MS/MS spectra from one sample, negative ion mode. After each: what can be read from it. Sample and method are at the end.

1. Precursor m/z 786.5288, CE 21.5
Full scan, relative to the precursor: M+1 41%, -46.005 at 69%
strong (>30%): 699.4955 [C39H72O8P- (C3H5NO2 lost)] 419.2558 [C21H40O6P-] 786.5331 [C42H77NO10P- (precursor)]
medium (5-30%): 283.2638 [C18H35O2-] 437.2693 [C24H40NO4P-•] 415.2260 [C21H36O6P-] 279.2331 [C18H31O2-] 152.9954 [C3H6O5P-] 563.2493 344.0012
ID: Head-group and chain ions give phosphatidylserine: PS 18:0_18:2, C42H78NO10P, [M-H]-. Elutes at 833 s.

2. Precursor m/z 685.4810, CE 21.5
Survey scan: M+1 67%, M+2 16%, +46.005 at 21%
strong (>30%): 405.2409 [C20H38O6P-] 269.2482 [C17H33O2-] 685.4794 [C38H70O8P- (precursor)] 423.2523 [C20H40O7P-] 152.9944 415.2240 [C21H36O6P-]
medium (5-30%): 279.2325 [C18H31O2-] 78.9573 391.2289 96.9678 170.7952 300.8705 570.9904 157.1167
ID: [M-H]- of PA 17:0_18:2, C38H71O8P (rule-based lipid annotation). Elutes at 832 s.

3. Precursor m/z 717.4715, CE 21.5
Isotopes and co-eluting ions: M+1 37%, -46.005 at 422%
strong (>30%): 671.4667 [C37H68O8P- (CH2O2 lost)] 391.2255 [C19H36O6P-] 409.2334
medium (5-30%): 415.2255 [C21H36O6P-] 549.0632
ID: The ion is C38H70O10P-. Likely class: Glycerophospholipids. Estimated probability 1.00. Elutes at 784 s.

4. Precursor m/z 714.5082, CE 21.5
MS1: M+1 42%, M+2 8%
strong (>30%): 279.2326 [C18H31O2-] 714.5068 [C39H73NO8P- (precursor)]
medium (5-30%): 255.2328 [C16H31O2-] 267.2316 452.2761
weak (<5%): 279.2016 614.0738 626.0400 140.0110 177.1637 171.0127 341.2493 281.2462 508.0247
ID: [M-H]- of PE 34:2, C39H74NO8P (rule-based lipid annotation). Elutes at 829 s.

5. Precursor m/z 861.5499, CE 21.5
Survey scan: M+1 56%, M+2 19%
strong (>30%): 861.5492 [C45H82O13P- (precursor)]
weak (<5%): 241.0116 [C6H10O8P-] 419.2580 [C28H35O3-] 581.3065 279.2332 [C18H31O2-] 283.2651 223.0007 [C6H8O7P-] 540.9049 273.1199 99.9636
ID: Fragments are those of a phosphatidylinositol. Mass fits PI 18:0_18:2, C45H83O13P, as [M-H]-. Elutes at 817 s.

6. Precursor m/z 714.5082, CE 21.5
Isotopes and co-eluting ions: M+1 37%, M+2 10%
strong (>30%): 253.2170 [C16H29O2-] 714.5084 [C39H73NO8P- (precursor)] 281.2486 [C18H33O2-]
medium (5-30%): 279.2329 [C18H31O2-] 478.2951
weak (<5%): 255.2324 [C16H31O2-] 140.0104 450.2663 293.2490
ID: [M-H]- of PE 16:1_18:1, C39H74NO8P (rule-based lipid annotation). Elutes at 789 s.

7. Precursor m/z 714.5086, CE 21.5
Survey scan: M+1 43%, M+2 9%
strong (>30%): 253.2170 [C16H29O2-] 281.2489 [C18H33O2-] 714.5074 [C39H73NO8P- (precursor)]
medium (5-30%): 279.2316 478.2910 497.4555 657.2870 603.7990 272.8819 305.1179 [C20H17O3-] 189.9628
weak (<5%): 103.8790 150.9110 92.0036
ID: Likely formula C39H74NO8P ([M-H]-, ion C39H73NO8P-). Likely class: Glycerophospholipids. Estimated probability 0.96. Elutes at 779 s.

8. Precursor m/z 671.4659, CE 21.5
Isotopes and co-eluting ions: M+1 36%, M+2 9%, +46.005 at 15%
strong (>30%): 391.2255 [C19H36O6P-] 255.2327 [C16H31O2-] 671.4661 [C37H68O8P- (precursor)] 409.2359 [C19H38O7P-] 152.9947
medium (5-30%): 279.2332 [C18H31O2-] 415.2255 [C21H36O6P-] 78.9575
weak (<5%): 96.9679 433.2357 219.2332 219.2123 391.2775
ID: Fragments are those of a phosphatidic acid. Mass fits PA 16:0_18:2, C37H69O8P, as [M-H]-. Elutes at 816 s.

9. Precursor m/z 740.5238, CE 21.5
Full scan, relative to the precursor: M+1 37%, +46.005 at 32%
strong (>30%): 279.2327 [C18H31O2-] 740.5235 [C41H75NO8P- (precursor)] 281.2486 [C18H33O2-]
medium (5-30%): 478.2936 [C23H45NO7P-]
weak (<5%): 476.2745 165.9133 103.9797
ID: Likely formula C41H76NO8P ([M-H]-, ion C41H75NO8P-). Likely class: Glycerophospholipids. Estimated probability 1.00. Elutes at 806 s.

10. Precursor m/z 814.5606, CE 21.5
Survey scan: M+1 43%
strong (>30%): 754.5392 [C42H77NO8P- (C2H4O2 lost)] 277.2172 [C18H29O2-]
medium (5-30%): 269.2485 [C17H33O2-] 279.2333 [C18H31O2-] 494.3263
weak (<5%): 267.2329 277.1859 754.7409 754.3380
ID: [M+HCOO]- of PC 17:0_18:3, C43H80NO8P (rule-based lipid annotation). Double-bond positions are not determined. Elutes at 762 s.

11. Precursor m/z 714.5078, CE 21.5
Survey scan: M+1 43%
strong (>30%): 279.2328 [C18H31O2-] 714.5078 [C39H73NO8P- (precursor)] 255.2327 [C16H31O2-]
medium (5-30%): 452.2783 [C21H43NO7P-]
ID: Lipid: PE 16:0_18:2 (C39H74NO8P, [M-H]-). Elutes at 799 s.

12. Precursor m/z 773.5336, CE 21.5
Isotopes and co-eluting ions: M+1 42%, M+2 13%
strong (>30%): 773.5333 [C42H78O10P- (precursor)] 281.2484 [C18H33O2-]
medium (5-30%): 417.2433 [C28H33O3-] 152.9951 [C3H6O5P-]
weak (<5%): 85.9503 491.2761 [C24H44O8P-] 307.8820 139.8752 269.2489 [C17H33O2-] 293.2476 [C19H33O2-] 507.6886 625.7463 543.4649 306.9817
ID: Lipid: PG 18:1_18:1 (C42H79O10P, [M-H]-). Elutes at 811 s.

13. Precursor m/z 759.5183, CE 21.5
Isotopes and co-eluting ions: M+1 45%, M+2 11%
strong (>30%): 759.5179 [C41H76O10P- (precursor)] 279.2328 [C18H31O2-]
medium (5-30%): 269.2485 [C17H33O2-]
weak (<5%): 152.9948 [C3H6O5P-] 405.2406 [C20H38O6P-] 497.2886 [C23H46O9P-] 293.2487 [C19H33O2-] 479.2784 255.2332 219.1870 489.2634
ID: phosphatidylglycerol (or its isomer BMP); PG 17:0_18:2; C41H77O10P; [M-H]-. Elutes at 767 s.

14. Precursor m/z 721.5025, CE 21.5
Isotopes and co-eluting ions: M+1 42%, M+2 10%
strong (>30%): 721.5028 [C38H74O10P- (precursor)] 255.2328 [C16H31O2-]
medium (5-30%): 152.9947 [C3H6O5P-] 391.2263 [C19H36O6P-]
weak (<5%): 465.2599 483.2718 [C22H44O9P-]
ID: [M-H]- of PG 16:0_16:0, C38H75O10P (rule-based lipid annotation). Elutes at 803 s.

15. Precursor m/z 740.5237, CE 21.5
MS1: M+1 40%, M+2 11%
strong (>30%): 279.2328 [C18H31O2-] 281.2486 [C18H33O2-] 740.5231 [C41H75NO8P- (precursor)]
medium (5-30%): 478.2950
weak (<5%): 476.2802
ID: Lipid: PE 18:1_18:2 (C41H76NO8P, [M-H]-). Elutes at 827 s.

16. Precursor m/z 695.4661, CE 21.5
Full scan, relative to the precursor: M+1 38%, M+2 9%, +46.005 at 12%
strong (>30%): 415.2255 [C21H36O6P-] 279.2327 [C18H31O2-] 695.4676 [C39H68O8P- (precursor)] 433.2368 [C21H38O7P-] 152.9946
medium (5-30%): 78.9574 219.2202 281.2473 219.2015
weak (<5%): 184.7974 51.9952 191.9074
ID: Lipid: PA 18:2_18:2 (C39H69O8P, [M-H]-). Double-bond positions are not determined. Elutes at 767 s.

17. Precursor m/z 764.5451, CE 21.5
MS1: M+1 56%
strong (>30%): 704.5238 [C38H75NO8P- (C2H4O2 lost)] 241.2171 [C15H29O2-]
medium (5-30%): 255.2330 [C16H31O2-]
weak (<5%): 480.3115 634.0986 414.6914
ID: Level 3: PC 15:0_16:0 | C39H78NO8P | [M+HCOO]-. Elutes at 775 s.

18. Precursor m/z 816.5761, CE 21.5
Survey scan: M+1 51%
strong (>30%): 756.5547 [C42H79NO8P- (C2H4O2 lost)] 279.2328 [C18H31O2-]
medium (5-30%): 269.2484 [C17H33O2-] 494.3247 [C24H49NO7P-] 84.0641
weak (<5%): 293.2483
ID: Fragments are those of a phosphatidylcholine. Mass fits PC 17:0_18:2, C43H82NO8P, as [M+HCOO]-. Elutes at 828 s.

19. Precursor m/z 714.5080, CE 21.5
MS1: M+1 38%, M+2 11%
strong (>30%): 279.2329 [C18H31O2-] 714.5080 [C39H73NO8P- (precursor)] 255.2328 [C16H31O2-]
medium (5-30%): 452.2781 [C21H43NO7P-]
ID: [M-H]- of PE 16:0_18:2, C39H74NO8P (rule-based lipid annotation). Elutes at 819 s.

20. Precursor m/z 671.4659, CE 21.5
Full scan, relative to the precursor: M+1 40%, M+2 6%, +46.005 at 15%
strong (>30%): 391.2256 [C19H36O6P-] 255.2327 [C16H31O2-] 671.4660 [C37H68O8P- (precursor)] 152.9946 279.2327 [C18H31O2-] 409.2361 [C19H38O7P-]
medium (5-30%): 415.2264 78.9575
weak (<5%): 433.2372 255.2581 212.0763 212.9297 420.9242 639.8479
ID: Fragments are those of a phosphatidic acid. Mass fits PA 16:0_18:2, C37H69O8P, as [M-H]-. Elutes at 837 s.

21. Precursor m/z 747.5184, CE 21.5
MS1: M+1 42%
strong (>30%): 747.5180 [C40H76O10P- (precursor)] 281.2487 [C18H33O2-] 255.2326 [C16H31O2-]
medium (5-30%): 83.0601 152.9947
weak (<5%): 391.2262 [C19H36O6P-] 417.2393 465.2588 444.3344 244.7892
ID: Fragments are those of a phosphatidylglycerol (or its isomer BMP). Mass fits PG 16:0_18:1, C40H77O10P, as [M-H]-. Elutes at 825 s.

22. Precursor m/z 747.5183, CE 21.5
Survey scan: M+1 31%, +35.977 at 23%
strong (>30%): 747.5179 [C40H76O10P- (precursor)] 255.2326 [C16H31O2-]
medium (5-30%): 281.2477 [C18H33O2-]
weak (<5%): 83.0597 734.2822 169.8239 152.9947 [C3H6O5P-] 110.0380
ID: Lipid: PG 16:0_18:1 (C40H77O10P, [M-H]-). Elutes at 804 s.

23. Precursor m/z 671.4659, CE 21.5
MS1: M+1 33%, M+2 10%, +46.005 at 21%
strong (>30%): 391.2260 [C19H36O6P-] 255.2330 [C16H31O2-] 671.4626 [C37H68O8P- (precursor)] 279.2327 [C18H31O2-]
medium (5-30%): 409.2374 152.9946 78.9575 415.2274 214.9079 429.0213 449.7513 53.0149 66.9760
weak (<5%): 111.9684
ID: Head-group and chain ions give phosphatidic acid: PA 16:0_18:2, C37H69O8P, [M-H]-. Elutes at 774 s.

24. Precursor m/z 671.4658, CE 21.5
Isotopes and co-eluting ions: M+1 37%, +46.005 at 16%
strong (>30%): 391.2253 [C19H36O6P-] 255.2326 [C16H31O2-] 671.4656 [C37H68O8P- (precursor)] 409.2361 [C19H38O7P-] 152.9946
medium (5-30%): 279.2325 [C18H31O2-] 78.9575 415.2248 [C21H36O6P-]
weak (<5%): 433.2357 [C21H38O7P-] 391.2783 391.1719 96.9681
ID: Head-group and chain ions give phosphatidic acid: PA 16:0_18:2, C37H69O8P, [M-H]-. Elutes at 806 s.

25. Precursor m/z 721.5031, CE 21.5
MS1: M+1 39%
strong (>30%): 721.5029 [C38H74O10P- (precursor)] 255.2328 [C16H31O2-]
medium (5-30%): 241.2173 [C15H29O2-] 219.1146 [C10H20O3P-] 483.2721 [C22H44O9P-] 391.2255 [C19H36O6P-]
weak (<5%): 152.9953 [C3H6O5P-] 597.7874 417.7265 459.5471 315.1560 269.2494 59.9528
ID: Level 3: PG 16:0_16:0 | C38H75O10P | [M-H]-. Elutes at 792 s.

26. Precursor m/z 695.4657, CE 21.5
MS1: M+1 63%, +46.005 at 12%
strong (>30%): 279.2329 [C18H31O2-] 415.2255 [C21H36O6P-] 695.4670 [C39H68O8P- (precursor)] 433.2358 [C21H38O7P-] 152.9947 [C3H6O5P-]
medium (5-30%): 78.9575
ID: Fragments are those of a phosphatidic acid. Mass fits PA 18:2_18:2, C39H69O8P, as [M-H]-. Chain lengths come from the fragments; sn-positions and double-bond positions are open. Elutes at 792 s.

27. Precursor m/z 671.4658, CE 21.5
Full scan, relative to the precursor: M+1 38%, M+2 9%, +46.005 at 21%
strong (>30%): 391.2253 [C19H36O6P-] 671.4658 [C37H68O8P- (precursor)] 255.2327 [C16H31O2-] 409.2360 [C19H38O7P-] 279.2330 [C18H31O2-] 152.9948 [C3H6O5P-]
medium (5-30%): 415.2251 [C21H36O6P-] 78.9575
weak (<5%): 433.2348 391.1725 391.2774 255.2055
ID: Head-group and chain ions give phosphatidic acid: PA 16:0_18:2, C37H69O8P, [M-H]-. Elutes at 785 s.

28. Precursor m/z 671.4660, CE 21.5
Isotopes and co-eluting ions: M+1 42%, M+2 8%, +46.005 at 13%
strong (>30%): 391.2259 [C19H36O6P-] 671.4661 [C37H68O8P- (precursor)] 255.2327 [C16H31O2-] 409.2361 [C19H38O7P-] 279.2331 [C18H31O2-] 152.9947
medium (5-30%): 78.9575 415.2264
weak (<5%): 218.9611 433.2361 [C21H38O7P-] 96.9681 648.5178 146.9745 192.9353
ID: Lipid: PA 16:0_18:2 (C37H69O8P, [M-H]-). Elutes at 826 s.

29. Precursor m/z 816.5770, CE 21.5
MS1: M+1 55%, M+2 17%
strong (>30%): 756.5536 [C42H79NO8P- (C2H4O2 lost)]
medium (5-30%): 269.2489 [C17H33O2-] 279.2325 [C18H31O2-] 293.2492 [C19H33O2-] 84.0638
weak (<5%): 756.4103 253.2157 267.2297 503.3423 384.7125 58.9318 136.8598 110.9139 82.9960
ID: [M+HCOO]- of PC 17:0_18:2, C43H82NO8P (rule-based lipid annotation). Elutes at 807 s.

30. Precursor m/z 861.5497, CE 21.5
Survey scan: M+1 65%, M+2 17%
strong (>30%): 861.5490 [C45H82O13P- (precursor)]
medium (5-30%): 579.2924 [C27H48O11P-] 417.2388
weak (<5%): 281.2487 [C18H33O2-] 241.0113 [C6H10O8P-] 605.0471 104.1215 375.9565 290.2751
ID: PI 18:1_18:1, C45H83O13P, [M-H]-; phosphatidylinositol by its class-specific fragments. Elutes at 807 s.

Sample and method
Source: Solanum lycopersicum
Mass spectrometer: Thermo Q Exactive Plus Orbitrap
Study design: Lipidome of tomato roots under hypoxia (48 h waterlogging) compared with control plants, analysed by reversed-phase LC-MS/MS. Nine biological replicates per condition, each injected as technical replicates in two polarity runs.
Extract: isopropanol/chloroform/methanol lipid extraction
Method: C30 reversed phase, negative mode
Strain: Moneymaker
Treatment: hypoxia (48 h waterlogging)
Material: roots
Study: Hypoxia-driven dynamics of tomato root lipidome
